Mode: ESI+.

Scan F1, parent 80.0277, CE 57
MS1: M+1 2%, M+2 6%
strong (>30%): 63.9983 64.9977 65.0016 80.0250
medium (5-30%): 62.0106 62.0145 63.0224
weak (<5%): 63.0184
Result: Unassigned. Retention 0.6 min.

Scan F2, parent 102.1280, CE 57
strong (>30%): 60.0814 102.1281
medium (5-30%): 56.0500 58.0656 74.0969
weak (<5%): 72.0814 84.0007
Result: The ion is C6H16N+. Estimated probability 1.00. Retention 0.6 min.
Assigned peaks: 58.0656: C3H8N+ loss of C3H8 | 60.0814: C3H10N+ loss of C3H6 | 72.0814: C4H10N+ loss of C2H6 | 74.0969: C4H12N+ loss of C2H4 | 102.1281: precursor

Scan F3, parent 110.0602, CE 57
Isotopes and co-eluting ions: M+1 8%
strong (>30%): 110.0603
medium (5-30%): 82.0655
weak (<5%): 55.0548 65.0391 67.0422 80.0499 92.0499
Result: Likely formula C6H7NO ([M+H]+, ion C6H8NO+). Estimated probability 0.97. Retention 0.6 min.
Assigned peaks: 55.0548: C4H7+ loss of C2HNO | 65.0391: C5H5+ loss of CH3NO | 80.0499: C5H6N+ loss of CH2O | 82.0655: C5H8N+ loss of CO | 92.0499: C6H6N+ loss of H2O | 110.0603: precursor
Structure candidates for C6H7NO [M+H]+, most likely first: 3-Hydroxy-2-methylpyridine, Cc1ncccc1O: 28% | 6-Methyl-3-hydroxypyridine, Cc1ccc(O)cn1: 4% | none of these: 68%

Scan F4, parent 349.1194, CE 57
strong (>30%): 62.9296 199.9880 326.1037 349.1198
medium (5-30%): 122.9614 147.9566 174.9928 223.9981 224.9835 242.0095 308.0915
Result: No confident match or formula. Retention 0.6 min.

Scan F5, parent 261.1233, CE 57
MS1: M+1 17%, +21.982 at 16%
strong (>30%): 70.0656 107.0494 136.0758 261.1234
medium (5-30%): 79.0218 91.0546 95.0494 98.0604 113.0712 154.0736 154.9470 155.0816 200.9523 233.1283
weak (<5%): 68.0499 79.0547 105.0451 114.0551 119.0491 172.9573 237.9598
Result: Level 3: C14H16N2O3 | [M+H]+ | cyclo(tyrosyl-prolyl) or isomer | O=C1C(Cc2ccc(O)cc2)N=C(O)C2CCCN12. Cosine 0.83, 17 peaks. Retention 0.6 min.
Assigned peaks: 70.0656: C4H8N+ loss of C10H9NO3 | 79.0547: C6H7+ loss of C8H10N2O3 | 91.0546: C7H7+ loss of C7H10N2O3 | 95.0494: C6H7O+ loss of C8H10N2O2 | 98.0604: C5H8NO+ loss of C9H9NO2 | 105.0451: C6H5N2+ loss of C8H12O3 | 107.0494: C7H7O+ loss of C7H10N2O2 | 113.0712: C5H9N2O+ loss of C9H8O2 | 114.0551: C5H8NO2+ loss of C9H9NO | 119.0491: C8H7O+ loss of C6H10N2O2 | 136.0758: C8H10NO+ loss of C6H7NO2 | 154.0736: C7H10N2O2+• | 155.0816: C7H11N2O2+ loss of C7H6O | 233.1283: C13H17N2O2+ loss of CO | 261.1234: precursor

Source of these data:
Acquired on: Thermo Q Exactive HF hybrid Orbitrap
Dose: 20 µM
Treatment: Pinacidilmonohydrate
Medium: Brain Heart Infusion
Material: bacterial growth medium
Run type: medium control
Study: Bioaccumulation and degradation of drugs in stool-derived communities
